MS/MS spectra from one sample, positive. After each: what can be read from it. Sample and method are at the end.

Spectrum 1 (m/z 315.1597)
91.0557 (11)
113.0597 (8) = C6H9O2+
115.0705 (8)
117.0716 (7)
121.0702 (11)
134.0661 (8)
149.0567 (37)
151.0370 (9)
153.0893 (10)
158.1199 (7)
167.1051 (8)
177.0920 (21) = C11H13O2+
183.0567 (7)
183.0794 (8)
185.1004 (7)
187.0938 (9)
195.1010 (9) = C11H15O3+
211.0722 (23)
218.1201 (8)
225.0887 (16)
237.0597 (11)
241.0927 (11)
249.0964 (8)
250.1436 (8)
259.1634 (8)
267.1050 (8)
278.2146 (10)
279.1393 (100) = C19H19O2+ loss of 2 H2O
279.2021 (8)
280.1375 (18)
295.0822 (9)
296.0727 (7)
296.1827 (9)
297.1482 (72) = C19H21O3+ loss of H2O
297.2051 (15)
298.1517 (16)
Which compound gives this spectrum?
Composition C19H23O4+; not identified further. (p = 0.97). RT 3.3 min.

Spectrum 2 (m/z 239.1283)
99.0788 (2)
105.0335 (7) = C7H5O+
117.0912 (21) = C6H13O2+
123.0450 (4) = C7H7O2+
133.0861 (2)
151.1116 (3)
159.0961 (3)
163.0759 (100) = C10H11O2+ loss of C3H8O2
164.0782 (16)
174.1435 (2)
181.0591 (2)
223.0881 (3)
239.1251 (8)
Which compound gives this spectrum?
C13H19O4+; most likely C13H18O4 as [M+H]+. No structure assigned. Class: Benzene and substituted derivatives. (p = 0.96). RT 4.1 min.
Ranked candidates for C13H18O4 [M+H]+: 0.30 1-(2-hydroxypropoxy)propan-2-yl benzoate, CC(O)COCC(C)OC(=O)c1ccccc1; 0.12 3-(3-hydroxypropoxy)propyl benzoate, O=C(OCCCOCCCO)c1ccccc1; 0.06 2-(2-hydroxypropoxy)propyl benzoate, CC(O)COC(C)COC(=O)c1ccccc1; 0.06 1-(1-hydroxypropan-2-yloxy)propan-2-yl benzoate, CC(CO)OCC(C)OC(=O)c1ccccc1; 0.03 2-(1-hydroxypropan-2-yloxy)propyl benzoate, CC(CO)OC(C)COC(=O)c1ccccc1; 0.43 none of these

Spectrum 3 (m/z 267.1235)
159.0798 (3)
171.0782 (2)
187.0778 (6)
204.0778 (3)
219.1017 (4)
231.1013 (3)
237.1143 (3)
249.1126 (100) = C14H17O4+ loss of H2O
250.1158 (19)
Which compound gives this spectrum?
Composition C14H19O5+; not identified further. May be an in-source fragment. (p = 0.96). RT 2.9 min.

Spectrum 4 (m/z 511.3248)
181.0503 (24) = C9H9O4+
182.0520 (3)
267.1572 (100) = C13H24NaO4+
268.1594 (14)
343.1008 (2)
Best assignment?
Composition C26H48NaO8+; not identified further. (p = 0.98). RT 3.0 min.

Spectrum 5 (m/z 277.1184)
86.0974 (5) = C5H12N+
120.0825 (38)
143.1094 (3)
157.1049 (4)
166.0870 (60) = C9H12NO2+
167.0873 (9)
171.0808 (4) = C12H11O+
203.1203 (3)
205.0835 (3)
205.1245 (3)
229.1330 (2)
230.0991 (4)
231.0316 (2)
231.1135 (41) = C13H15N2O2+ loss of CH2O2
232.1106 (6)
233.1793 (3)
234.0756 (3) = C12H12NO4+ loss of C2H5N
235.0230 (3)
237.0641 (1)
241.1404 (3)
243.1581 (5)
249.1286 (5)
257.2419 (3)
259.1095 (10)
259.1614 (9)
260.1151 (7) = C14H16N2O3+•
261.1089 (2)
261.1712 (4)
262.1406 (3)
267.0402 (3)
277.1193 (100) = precursor
What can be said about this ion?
C14H17N2O4+; most likely C14H16N2O4 as [M+H]+. No structure assigned. Class: Carboxylic acids and derivatives. (p = 0.98). RT 2.6 min.
Ranked candidates: 0.09 Glutamylphenylalanine, NC(CCC(=O)NC(Cc1ccccc1)C(=O)O)C(=O)O as [M+H-H2O]+; 0.03 CC1NC(=O)COC(=O)C(Cc2ccccc2)NC1=O as [M+H]+ (in silico); 0.88 none of these

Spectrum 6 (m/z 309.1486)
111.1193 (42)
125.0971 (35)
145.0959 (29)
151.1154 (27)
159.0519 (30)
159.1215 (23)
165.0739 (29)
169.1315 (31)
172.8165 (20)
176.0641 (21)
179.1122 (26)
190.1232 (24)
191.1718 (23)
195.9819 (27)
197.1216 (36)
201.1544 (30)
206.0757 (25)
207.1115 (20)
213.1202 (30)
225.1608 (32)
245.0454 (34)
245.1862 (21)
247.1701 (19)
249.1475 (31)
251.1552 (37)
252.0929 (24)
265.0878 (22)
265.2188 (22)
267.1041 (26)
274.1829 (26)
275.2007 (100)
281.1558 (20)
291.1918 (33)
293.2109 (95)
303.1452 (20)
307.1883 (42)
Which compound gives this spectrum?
No confident match or formula. RT 4.0 min.

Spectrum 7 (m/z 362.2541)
76.0398 (2)
93.0706 (2)
109.1008 (4)
137.0572 (2)
163.0758 (5) = C10H11O2+
200.1278 (2)
214.1473 (3)
215.1799 (7) = C16H23+
233.1899 (12) = C16H25O+
251.1988 (27)
252.2075 (4)
269.2095 (6)
280.2256 (2)
308.2223 (24) = C18H30NO3+ loss of 3 H2O
309.2219 (5)
326.2319 (100) = C18H32NO4+ loss of 2 H2O
327.1607 (3)
327.2343 (17)
328.2411 (2)
344.2431 (14) = C18H34NO5+ loss of H2O
345.2493 (2)
362.2551 (7) = precursor
Annotation?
C18H36NO6+; most likely C18H35NO6 as [M+H]+. No structure assigned. Class: Carboxylic acids and derivatives. (p = 0.98). RT 3.3 min.
Ranked candidates for C18H35NO6 [M+H]+: 0.17 O=C(O)CNC(=O)CCCCCCCC(O)C(O)CCCCCCO (in silico); 0.83 none of these

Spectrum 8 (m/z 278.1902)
91.0564 (3)
105.0705 (2) = C8H9+
106.0712 (2)
110.0727 (1)
111.0439 (2)
117.0695 (6) = C9H9+
129.0663 (1)
145.1025 (1)
153.0754 (1)
155.0840 (2)
157.0119 (1)
159.0768 (1)
175.0588 (1)
178.0792 (1)
179.0885 (2)
191.0850 (9) = C15H11+ loss of C5H13N
192.0945 (4) = C15H12+•
203.0833 (3)
204.0927 (2)
205.1006 (8) = C16H13+ loss of C4H11N
206.1037 (1)
218.1067 (2)
219.1165 (1)
221.1033 (1)
231.1183 (1)
233.1333 (19) = C18H17+ loss of C2H7N
234.1401 (3) = C18H18+•
243.2088 (1)
256.0770 (1)
262.1789 (1)
276.1730 (1)
278.1899 (100) = precursor
Which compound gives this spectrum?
Composition C20H24N+; not identified further. Class: Dibenzocycloheptenes. (p = 1.00). RT 4.1 min.

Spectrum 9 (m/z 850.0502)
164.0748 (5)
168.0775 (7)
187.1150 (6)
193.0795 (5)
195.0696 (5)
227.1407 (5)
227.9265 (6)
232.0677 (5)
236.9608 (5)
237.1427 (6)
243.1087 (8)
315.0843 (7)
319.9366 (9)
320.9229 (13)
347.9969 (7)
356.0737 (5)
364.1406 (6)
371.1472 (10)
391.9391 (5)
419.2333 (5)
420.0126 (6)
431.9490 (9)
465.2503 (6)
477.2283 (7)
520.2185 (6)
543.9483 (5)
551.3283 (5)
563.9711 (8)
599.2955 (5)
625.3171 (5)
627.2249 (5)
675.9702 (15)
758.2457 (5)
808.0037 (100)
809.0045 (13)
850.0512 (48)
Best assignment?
No annotation. RT 3.5 min.

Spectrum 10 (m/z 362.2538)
76.0387 (3)
82.0757 (4)
95.0848 (13) = C7H11+
109.0299 (4)
109.1005 (4) = C8H13+
110.1021 (3)
113.0956 (6) = C7H13O+
123.0825 (3)
138.0673 (3)
143.1085 (8)
149.1331 (6) = C11H17+
159.1172 (3)
163.0771 (4)
180.1140 (4)
214.1429 (6)
215.1768 (6)
231.0883 (3)
233.1892 (15) = C16H25O+
234.1963 (5)
244.1598 (6)
249.1893 (7)
251.2018 (32) = C16H27O2+
252.1970 (4)
256.2173 (3)
269.2105 (5) = C16H29O3+ loss of C2H7NO3
306.2030 (4)
307.2025 (3)
308.2216 (25) = C18H30NO3+ loss of 3 H2O
309.2212 (10)
324.2234 (6)
326.2327 (100) = C18H32NO4+ loss of 2 H2O
327.2397 (16)
342.2309 (5)
344.2436 (12) = C18H34NO5+ loss of H2O
354.1613 (3)
362.2544 (24) = precursor
What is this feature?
C18H36NO6+; most likely C18H35NO6 as [M+H]+. No structure assigned. Class: Carboxylic acids and derivatives. (p = 0.95). RT 3.2 min.
Ranked candidates for C18H35NO6 [M+H]+: 0.17 O=C(O)CNC(=O)CCCCCCCC(O)C(O)CCCCCCO (in silico); 0.83 none of these

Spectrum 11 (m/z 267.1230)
159.0797 (5) = C11H11O+
161.0977 (2)
170.0714 (2)
173.0622 (2)
187.0750 (6) = C12H11O2+ loss of C2H8O3
189.0928 (3)
204.0787 (5)
216.0770 (2)
219.1003 (3)
231.1027 (4)
249.1124 (100) = C14H17O4+ loss of H2O
250.1145 (15)
Annotation?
Composition C14H19O5+; not identified further. May be an in-source fragment. (p = 0.96). RT 2.9 min.

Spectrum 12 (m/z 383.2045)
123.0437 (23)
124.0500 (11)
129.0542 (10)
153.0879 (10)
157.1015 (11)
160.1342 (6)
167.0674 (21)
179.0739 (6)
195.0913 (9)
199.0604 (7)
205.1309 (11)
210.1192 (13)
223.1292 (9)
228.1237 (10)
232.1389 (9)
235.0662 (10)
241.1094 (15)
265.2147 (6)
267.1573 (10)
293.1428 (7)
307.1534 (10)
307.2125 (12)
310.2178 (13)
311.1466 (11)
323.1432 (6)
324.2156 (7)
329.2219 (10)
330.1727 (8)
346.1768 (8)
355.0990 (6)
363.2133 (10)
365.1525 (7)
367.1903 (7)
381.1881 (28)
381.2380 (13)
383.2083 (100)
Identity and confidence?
Not annotated. RT 3.6 min.

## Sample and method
Source: Homo sapiens
Mass spectrometer: maXis
Preparation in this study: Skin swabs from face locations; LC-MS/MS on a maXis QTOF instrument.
Treatment: Colgate facial cleanser
Time: day 1, 0 hours after first use
Material: facial skin swab
Project: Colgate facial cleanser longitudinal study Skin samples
